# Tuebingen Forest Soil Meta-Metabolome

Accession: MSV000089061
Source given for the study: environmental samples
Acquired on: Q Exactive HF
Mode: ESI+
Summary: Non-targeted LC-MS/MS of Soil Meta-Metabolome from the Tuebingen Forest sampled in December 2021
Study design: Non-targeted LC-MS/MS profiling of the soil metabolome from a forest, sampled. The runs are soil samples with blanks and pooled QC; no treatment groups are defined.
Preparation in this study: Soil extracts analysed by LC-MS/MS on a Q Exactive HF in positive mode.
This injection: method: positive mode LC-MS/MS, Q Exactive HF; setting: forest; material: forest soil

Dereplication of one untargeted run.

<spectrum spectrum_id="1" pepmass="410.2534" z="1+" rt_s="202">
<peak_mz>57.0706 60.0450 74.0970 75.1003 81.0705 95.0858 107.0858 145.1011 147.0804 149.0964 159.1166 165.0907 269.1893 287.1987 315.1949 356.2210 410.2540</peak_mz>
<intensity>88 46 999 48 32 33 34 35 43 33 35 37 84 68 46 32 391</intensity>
<annotation>"C4H9+" "C2H6NO+" "C4H12N+" "" "" "" "" "" "C10H11O+" "" "" "" "" "" "" "" "C22H36NO6+ (precursor)"</annotation>
</spectrum>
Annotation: Composition C22H36NO6+; not identified further. (p = 0.99)

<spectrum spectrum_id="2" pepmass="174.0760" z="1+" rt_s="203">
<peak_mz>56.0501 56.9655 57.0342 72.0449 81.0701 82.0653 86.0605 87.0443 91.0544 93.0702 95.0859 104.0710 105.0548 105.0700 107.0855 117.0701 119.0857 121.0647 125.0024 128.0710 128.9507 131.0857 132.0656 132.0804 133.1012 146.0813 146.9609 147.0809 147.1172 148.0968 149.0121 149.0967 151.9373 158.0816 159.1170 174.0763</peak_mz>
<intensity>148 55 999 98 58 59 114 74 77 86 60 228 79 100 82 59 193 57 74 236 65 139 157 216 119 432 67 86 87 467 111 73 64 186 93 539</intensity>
<annotation>"C3H6N+" "" "C3H5O+" "C3H6NO+" "C6H9+ loss of CH3NO4" "C5H8N+ loss of C2H4O4" "C4H8NO+ loss of C3H4O3" "C4H7O2+ loss of C3H5NO2" "" "" "" "C4H10NO2+ loss of C3H2O2" "C4H9O3+ loss of C3H3NO" "" "" "" "" "" "" "C6H10NO2+ loss of CH2O2" "" "" "C5H10NO3+ loss of C2H2O" "" "" "C6H12NO3+ loss of CO" "" "" "" "" "" "" "" "" "" "C7H12NO4+ (precursor)"</annotation>
</spectrum>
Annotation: Composition C7H12NO4+; not identified further. (p = 0.98)

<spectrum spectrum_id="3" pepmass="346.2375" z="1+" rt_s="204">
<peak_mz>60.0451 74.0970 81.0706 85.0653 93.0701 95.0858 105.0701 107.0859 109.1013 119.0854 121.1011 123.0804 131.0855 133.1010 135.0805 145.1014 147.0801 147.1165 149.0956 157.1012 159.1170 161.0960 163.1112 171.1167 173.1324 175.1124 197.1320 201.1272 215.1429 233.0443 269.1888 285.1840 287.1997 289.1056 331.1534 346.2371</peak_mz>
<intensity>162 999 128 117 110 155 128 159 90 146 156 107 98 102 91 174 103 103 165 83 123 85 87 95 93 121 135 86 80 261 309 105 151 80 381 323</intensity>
<annotation>"C2H6NO+" "C4H12N+" "C6H9+" "C5H9O+" "C7H9+" "C7H11+" "C8H9+" "C8H11+" "C8H13+" "C9H11+" "" "C8H11O+" "" "" "C9H11O+" "" "C10H11O+" "" "" "C12H13+" "" "C11H13O+" "C11H15O+" "C13H15+" "" "C12H15O+" "C15H17+" "C14H17O+" "C15H19O+" "" "" "" "" "" "" "C21H32NO3+ (precursor)"</annotation>
</spectrum>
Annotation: Composition C21H32NO3+; not identified further. (p = 0.98)

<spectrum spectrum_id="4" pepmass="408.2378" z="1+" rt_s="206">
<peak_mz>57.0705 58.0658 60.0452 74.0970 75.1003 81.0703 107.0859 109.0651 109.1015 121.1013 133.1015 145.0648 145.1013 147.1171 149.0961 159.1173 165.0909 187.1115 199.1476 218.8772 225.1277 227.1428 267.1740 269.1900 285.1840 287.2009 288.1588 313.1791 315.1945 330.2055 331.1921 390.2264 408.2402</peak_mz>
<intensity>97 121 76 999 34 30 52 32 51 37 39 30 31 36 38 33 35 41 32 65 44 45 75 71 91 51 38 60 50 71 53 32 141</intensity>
<annotation>"C4H9+" "C3H8N+" "C2H6NO+" "C4H12N+" "" "" "C8H11+" "" "C8H13+" "" "" "" "" "" "" "" "" "C13H15O+" "" "" "" "C16H19O+" "C19H23O+" "C19H25O+" "" "C19H27O2+" "" "" "" "" "" "" "C22H34NO6+ (precursor)"</annotation>
</spectrum>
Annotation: Composition C22H34NO6+; not identified further. (p = 0.99)

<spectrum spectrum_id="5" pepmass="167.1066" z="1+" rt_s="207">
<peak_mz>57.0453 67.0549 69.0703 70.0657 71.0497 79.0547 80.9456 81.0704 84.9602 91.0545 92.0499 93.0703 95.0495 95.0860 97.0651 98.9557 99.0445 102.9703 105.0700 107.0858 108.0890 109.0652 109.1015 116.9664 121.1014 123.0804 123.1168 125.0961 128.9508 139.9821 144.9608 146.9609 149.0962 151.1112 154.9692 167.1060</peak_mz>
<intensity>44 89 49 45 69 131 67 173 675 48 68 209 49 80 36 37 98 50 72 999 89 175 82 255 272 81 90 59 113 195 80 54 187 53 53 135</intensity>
<annotation>"" "C5H7+" "C5H9+ loss of C5H6O2" "" "C4H7O+ loss of C6H8O" "C6H7+ loss of C4H8O2" "" "C6H9+ loss of C4H6O2" "" "C7H7+ loss of C3H8O2" "" "C7H9+ loss of C3H6O2" "C6H7O+ loss of C4H8O" "C7H11+ loss of C3H4O2" "" "" "C5H7O2+ loss of C5H8" "" "C8H9+ loss of C2H6O2" "C8H11+ loss of C2H4O2" "" "C7H9O+ loss of C3H6O" "C8H13+ loss of C2H2O2" "" "" "C8H11O+ loss of C2H4O" "" "C8H13O+ loss of C2H2O" "" "" "" "" "" "" "" "C10H15O2+ (precursor)"</annotation>
</spectrum>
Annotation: C10H15O2+; most likely C10H14O2 as [M+H]+. No structure assigned. (p = 0.96)

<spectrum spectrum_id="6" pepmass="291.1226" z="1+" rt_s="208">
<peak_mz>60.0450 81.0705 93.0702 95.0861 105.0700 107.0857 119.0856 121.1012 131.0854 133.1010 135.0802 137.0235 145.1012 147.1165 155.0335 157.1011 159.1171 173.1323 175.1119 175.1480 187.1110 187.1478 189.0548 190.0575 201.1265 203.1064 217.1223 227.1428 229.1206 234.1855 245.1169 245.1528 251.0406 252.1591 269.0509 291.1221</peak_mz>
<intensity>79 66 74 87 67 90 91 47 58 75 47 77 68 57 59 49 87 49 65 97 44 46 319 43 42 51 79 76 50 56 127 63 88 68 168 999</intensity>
<annotation>"" "C6H9+" "C7H9+" "C7H11+" "C8H9+" "C8H11+" "C9H11+" "" "" "" "C9H11O+" "C7H5O3+" "" "" "C7H7O4+" "C12H13+" "" "" "C12H15O+" "C13H19+" "C13H15O+" "" "C11H9O3+" "" "" "C13H15O2+ loss of C3H4O3" "C14H17O2+ loss of C2H2O3" "" "" "" "C15H17O3+ loss of CH2O2" "" "" "" "" "C16H19O5+ (precursor)"</annotation>
</spectrum>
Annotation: C16H19O5+; most likely C16H18O5 as [M+H]+. No structure assigned. (p = 0.90)

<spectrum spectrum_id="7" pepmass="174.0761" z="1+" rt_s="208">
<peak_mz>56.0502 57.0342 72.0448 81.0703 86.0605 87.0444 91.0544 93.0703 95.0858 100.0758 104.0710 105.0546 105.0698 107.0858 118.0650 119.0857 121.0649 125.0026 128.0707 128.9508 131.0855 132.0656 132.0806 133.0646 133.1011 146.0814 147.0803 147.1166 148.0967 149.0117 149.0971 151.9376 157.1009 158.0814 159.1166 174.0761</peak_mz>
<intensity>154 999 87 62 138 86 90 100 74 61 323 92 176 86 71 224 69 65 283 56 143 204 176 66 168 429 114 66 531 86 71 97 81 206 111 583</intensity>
<annotation>"C3H6N+" "C3H5O+" "C3H6NO+" "C6H9+ loss of CH3NO4" "C4H8NO+ loss of C3H4O3" "C4H7O2+ loss of C3H5NO2" "" "" "" "C5H10NO+ loss of C2H2O3" "C4H10NO2+ loss of C3H2O2" "C4H9O3+ loss of C3H3NO" "" "" "" "" "" "" "C6H10NO2+ loss of CH2O2" "" "" "C5H10NO3+ loss of C2H2O" "" "" "" "C6H12NO3+ loss of CO" "" "" "" "" "" "" "" "" "" "C7H12NO4+ (precursor)"</annotation>
</spectrum>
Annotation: Composition C7H12NO4+; not identified further. (p = 0.98)

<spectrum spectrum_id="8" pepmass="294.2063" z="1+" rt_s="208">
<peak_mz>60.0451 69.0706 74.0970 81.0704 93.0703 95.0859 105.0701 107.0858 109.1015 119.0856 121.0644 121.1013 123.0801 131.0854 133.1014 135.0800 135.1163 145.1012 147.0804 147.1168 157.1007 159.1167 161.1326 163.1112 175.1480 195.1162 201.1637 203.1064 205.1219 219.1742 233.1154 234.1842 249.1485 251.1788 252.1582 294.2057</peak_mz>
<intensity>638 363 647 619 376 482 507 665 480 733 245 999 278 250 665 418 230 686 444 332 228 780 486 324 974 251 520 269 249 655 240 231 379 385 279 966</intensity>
<annotation>"C2H6NO+" "C5H9+" "C4H12N+" "C6H9+" "C7H9+" "C7H11+" "C8H9+" "C8H11+" "C8H13+" "C9H11+" "C8H9O+" "" "C8H11O+" "" "" "C9H11O+" "" "" "C10H11O+" "" "C12H13+" "" "C12H17+" "C11H15O+" "C13H19+" "C15H15+ loss of C2H13NO3" "C15H21+ loss of C2H7NO3" "" "C13H17O2+ loss of C4H11NO" "C15H23O+ loss of C2H5NO2" "" "" "C15H21O3+ loss of C2H7N" "" "" "C17H28NO3+ (precursor)"</annotation>
</spectrum>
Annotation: Composition C17H28NO3+; not identified further. (p = 0.99)

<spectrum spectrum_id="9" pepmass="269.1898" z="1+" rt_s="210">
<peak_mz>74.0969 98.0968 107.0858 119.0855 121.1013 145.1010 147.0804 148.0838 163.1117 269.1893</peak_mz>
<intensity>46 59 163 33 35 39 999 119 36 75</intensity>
<annotation>"" "" "C8H11+" "" "" "" "C10H11O+" "" "" "C19H25O+ (precursor)"</annotation>
</spectrum>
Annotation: Composition C19H25O+; not identified further. Possibly formed in the source. (p = 0.98)

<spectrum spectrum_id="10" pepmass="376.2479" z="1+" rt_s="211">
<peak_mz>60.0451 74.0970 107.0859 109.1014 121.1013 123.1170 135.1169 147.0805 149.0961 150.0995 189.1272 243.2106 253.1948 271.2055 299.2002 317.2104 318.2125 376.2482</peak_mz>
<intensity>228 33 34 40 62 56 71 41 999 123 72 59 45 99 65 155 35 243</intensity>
<annotation>"C2H6NO+" "" "" "C8H13+" "" "" "" "C10H11O+" "" "" "C13H17O+" "C18H27+" "C19H25+" "C19H27O+" "C20H27O2+ loss of C2H7NO2" "" "" "C22H34NO4+ (precursor)"</annotation>
</spectrum>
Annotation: Composition C22H34NO4+; not identified further. Likely class: Prenol lipids. (p = 0.99)

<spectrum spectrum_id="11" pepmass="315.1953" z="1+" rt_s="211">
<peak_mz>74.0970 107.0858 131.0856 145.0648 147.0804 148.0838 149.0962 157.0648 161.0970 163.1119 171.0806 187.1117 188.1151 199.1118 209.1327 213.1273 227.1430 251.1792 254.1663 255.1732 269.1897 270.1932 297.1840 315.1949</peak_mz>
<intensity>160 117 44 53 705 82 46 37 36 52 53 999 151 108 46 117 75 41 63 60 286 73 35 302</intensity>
<annotation>"" "C8H11+" "" "C10H9O+" "C10H11O+" "" "" "" "" "C11H15O+" "C12H11O+" "C13H15O+" "" "C14H15O+" "C16H17+" "C15H17O+" "C16H19O+ loss of C4H8O2" "C19H23+ loss of CH2O2 + H2O" "" "" "C19H25O+ loss of CH2O2" "" "" "C20H27O3+ (precursor)"</annotation>
</spectrum>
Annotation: Composition C20H27O3+; not identified further. Likely class: Prenol lipids. Possibly formed in the source. (p = 1.00)

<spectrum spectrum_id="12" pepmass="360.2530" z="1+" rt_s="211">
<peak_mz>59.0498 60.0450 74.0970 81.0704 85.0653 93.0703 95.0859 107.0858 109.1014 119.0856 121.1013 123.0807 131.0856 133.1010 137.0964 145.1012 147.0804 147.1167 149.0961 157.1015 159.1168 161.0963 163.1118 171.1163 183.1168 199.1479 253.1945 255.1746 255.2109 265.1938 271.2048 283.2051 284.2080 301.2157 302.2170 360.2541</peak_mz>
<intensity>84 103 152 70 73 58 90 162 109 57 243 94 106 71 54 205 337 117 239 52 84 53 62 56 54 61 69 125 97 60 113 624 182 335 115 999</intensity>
<annotation>"C3H7O+" "C2H6NO+" "C4H12N+" "C6H9+" "C5H9O+" "C7H9+" "C7H11+" "C8H11+" "C8H13+" "C9H11+" "" "C8H11O+" "" "" "C9H13O+" "" "C10H11O+" "" "" "C12H13+" "" "C11H13O+" "C11H15O+" "C13H15+" "C14H15+" "C15H19+" "C19H25+" "C18H23O+" "C19H27+" "" "" "C20H27O+ loss of C2H7NO2" "" "" "" "C22H34NO3+ (precursor)"</annotation>
</spectrum>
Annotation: Composition C22H34NO3+; not identified further. Likely class: Prenol lipids. (p = 1.00)

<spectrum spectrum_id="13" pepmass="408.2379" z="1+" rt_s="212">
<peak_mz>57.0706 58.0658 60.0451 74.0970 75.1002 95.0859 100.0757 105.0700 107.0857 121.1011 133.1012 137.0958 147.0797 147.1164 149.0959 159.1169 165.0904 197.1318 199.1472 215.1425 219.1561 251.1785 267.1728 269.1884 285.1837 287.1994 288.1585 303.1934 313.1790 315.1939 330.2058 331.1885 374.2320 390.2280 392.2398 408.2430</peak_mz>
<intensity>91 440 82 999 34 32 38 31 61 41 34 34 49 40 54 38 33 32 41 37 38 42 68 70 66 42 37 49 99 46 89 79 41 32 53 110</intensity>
<annotation>"C4H9+" "C3H8N+" "C2H6NO+" "C4H12N+" "" "" "" "" "C8H11+" "" "" "" "C10H11O+" "" "" "" "" "" "" "" "" "" "" "" "" "" "" "" "" "" "" "" "" "" "" "C22H34NO6+ (precursor)"</annotation>
</spectrum>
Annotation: Composition C22H34NO6+; not identified further. (p = 0.99)

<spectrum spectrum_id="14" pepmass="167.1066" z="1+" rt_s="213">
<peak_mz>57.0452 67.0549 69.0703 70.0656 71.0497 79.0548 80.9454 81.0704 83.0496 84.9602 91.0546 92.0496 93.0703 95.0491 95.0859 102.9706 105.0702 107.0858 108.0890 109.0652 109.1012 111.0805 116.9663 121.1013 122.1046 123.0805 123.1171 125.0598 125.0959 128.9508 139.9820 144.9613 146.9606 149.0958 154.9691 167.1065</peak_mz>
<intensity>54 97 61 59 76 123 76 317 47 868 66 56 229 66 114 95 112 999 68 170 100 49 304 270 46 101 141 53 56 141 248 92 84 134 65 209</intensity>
<annotation>"" "C5H7+" "C5H9+ loss of C5H6O2" "" "C4H7O+ loss of C6H8O" "C6H7+ loss of C4H8O2" "" "C6H9+ loss of C4H6O2" "C5H7O+ loss of C5H8O" "" "C7H7+ loss of C3H8O2" "" "C7H9+ loss of C3H6O2" "C6H7O+ loss of C4H8O" "C7H11+ loss of C3H4O2" "" "C8H9+ loss of C2H6O2" "C8H11+ loss of C2H4O2" "" "C7H9O+ loss of C3H6O" "C8H13+ loss of C2H2O2" "C7H11O+ loss of C3H4O" "" "" "" "C8H11O+ loss of C2H4O" "" "C7H9O2+ loss of C3H6" "C8H13O+ loss of C2H2O" "" "" "" "" "" "" "C10H15O2+ (precursor)"</annotation>
</spectrum>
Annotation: C10H15O2+; most likely C10H14O2 as [M+H]+. No structure assigned. (p = 0.97)

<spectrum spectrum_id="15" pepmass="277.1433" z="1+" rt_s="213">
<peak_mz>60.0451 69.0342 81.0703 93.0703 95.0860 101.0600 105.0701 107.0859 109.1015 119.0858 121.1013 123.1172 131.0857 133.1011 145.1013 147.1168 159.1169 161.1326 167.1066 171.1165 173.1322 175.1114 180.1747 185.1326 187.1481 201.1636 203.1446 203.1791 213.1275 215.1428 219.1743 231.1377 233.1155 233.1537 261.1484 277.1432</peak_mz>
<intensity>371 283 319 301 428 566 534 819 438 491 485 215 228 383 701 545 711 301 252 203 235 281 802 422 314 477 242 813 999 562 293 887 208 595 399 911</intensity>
<annotation>"" "C4H5O+" "C6H9+" "C7H9+" "C7H11+" "C5H9O2+" "C8H9+" "C8H11+" "C8H13+" "C9H11+" "" "" "" "" "" "" "" "C12H17+" "C10H15O2+" "C13H15+" "" "C12H15O+" "" "C14H17+ loss of C2H4O4" "C14H19+ loss of C2H2O4" "" "" "" "C15H17O+ loss of CH2O2 + H2O" "C15H19O+ loss of CH2O3" "" "C15H19O2+ loss of CH2O2" "" "C15H21O2+ loss of CO2" "" "C16H21O4+ (precursor)"</annotation>
</spectrum>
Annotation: Composition C16H21O4+; not identified further. (p = 0.99)

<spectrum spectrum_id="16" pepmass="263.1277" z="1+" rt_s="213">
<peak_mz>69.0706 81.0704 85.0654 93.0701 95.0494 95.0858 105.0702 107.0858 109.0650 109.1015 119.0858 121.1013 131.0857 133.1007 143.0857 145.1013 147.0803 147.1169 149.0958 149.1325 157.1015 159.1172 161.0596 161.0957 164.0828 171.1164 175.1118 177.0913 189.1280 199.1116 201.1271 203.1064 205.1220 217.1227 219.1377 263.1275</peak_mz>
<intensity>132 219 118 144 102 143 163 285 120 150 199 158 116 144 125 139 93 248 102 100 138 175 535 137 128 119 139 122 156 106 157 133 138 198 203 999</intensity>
<annotation>"C5H9+" "C6H9+" "C5H9O+" "C7H9+" "C6H7O+" "C7H11+" "C8H9+" "C8H11+" "C7H9O+" "C8H13+" "C9H11+" "" "" "" "C11H11+" "" "C10H11O+" "" "" "C11H17+" "C12H13+" "" "" "C11H13O+" "" "" "C12H15O+ loss of C3H4O3" "" "C13H17O+ loss of C2H2O3" "C14H15O+ loss of CH2O2 + H2O" "C14H17O+ loss of CH2O3" "C13H15O2+ loss of C2H4O2" "" "C14H17O2+ loss of CH2O2" "C14H19O2+ loss of CO2" "C15H19O4+ (precursor)"</annotation>
</spectrum>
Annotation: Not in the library, but it fragments like 7alpha-Hydroxydehydrocostus lactone (C=C1CCC2(O)C(=C)C(=O)OC2C2C(=C)CCC12) offset by +15.9949 = +O. So [M+H]+ of C15H18O4. The scaffold is a hypothesis.

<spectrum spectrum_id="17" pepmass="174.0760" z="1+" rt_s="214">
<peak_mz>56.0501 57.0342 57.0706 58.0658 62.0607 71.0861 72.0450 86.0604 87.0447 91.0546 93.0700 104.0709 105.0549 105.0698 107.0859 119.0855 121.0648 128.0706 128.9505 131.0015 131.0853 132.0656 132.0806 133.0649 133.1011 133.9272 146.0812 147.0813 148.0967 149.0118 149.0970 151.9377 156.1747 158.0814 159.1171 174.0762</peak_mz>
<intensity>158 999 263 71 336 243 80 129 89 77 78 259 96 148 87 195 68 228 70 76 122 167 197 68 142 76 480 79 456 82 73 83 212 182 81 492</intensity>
<annotation>"C3H6N+" "C3H5O+" "C4H9+" "C3H8N+" "C2H8NO+" "C5H11+" "C3H6NO+" "C4H8NO+ loss of C3H4O3" "C4H7O2+ loss of C3H5NO2" "" "" "C4H10NO2+ loss of C3H2O2" "C4H9O3+ loss of C3H3NO" "" "" "" "" "C6H10NO2+ loss of CH2O2" "" "" "" "C5H10NO3+ loss of C2H2O" "" "" "" "" "C6H12NO3+ loss of CO" "" "" "" "" "" "" "" "" "C7H12NO4+ (precursor)"</annotation>
</spectrum>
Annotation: Composition C7H12NO4+; not identified further. (p = 0.98)

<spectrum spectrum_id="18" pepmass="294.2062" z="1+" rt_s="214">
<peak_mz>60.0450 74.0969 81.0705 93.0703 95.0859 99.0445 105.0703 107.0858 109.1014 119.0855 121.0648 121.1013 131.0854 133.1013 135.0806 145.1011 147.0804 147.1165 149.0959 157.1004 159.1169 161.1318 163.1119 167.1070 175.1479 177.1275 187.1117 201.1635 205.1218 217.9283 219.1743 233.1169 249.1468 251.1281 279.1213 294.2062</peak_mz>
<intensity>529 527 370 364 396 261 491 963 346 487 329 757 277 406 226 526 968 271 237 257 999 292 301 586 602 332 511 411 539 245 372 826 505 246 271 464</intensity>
<annotation>"C2H6NO+" "C4H12N+" "C6H9+" "C7H9+" "C7H11+" "C5H7O2+" "C8H9+" "C8H11+" "C8H13+" "C9H11+" "C8H9O+" "" "" "" "C9H11O+" "" "C10H11O+" "" "" "" "" "C12H17+" "C11H15O+" "C10H15O2+" "C13H19+" "C12H17O+" "" "C15H21+ loss of C2H7NO3" "C13H17O2+ loss of C4H11NO" "" "C15H23O+ loss of C2H5NO2" "" "" "" "" "C17H28NO3+ (precursor)"</annotation>
</spectrum>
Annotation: Composition C17H28NO3+; not identified further. (p = 0.99)
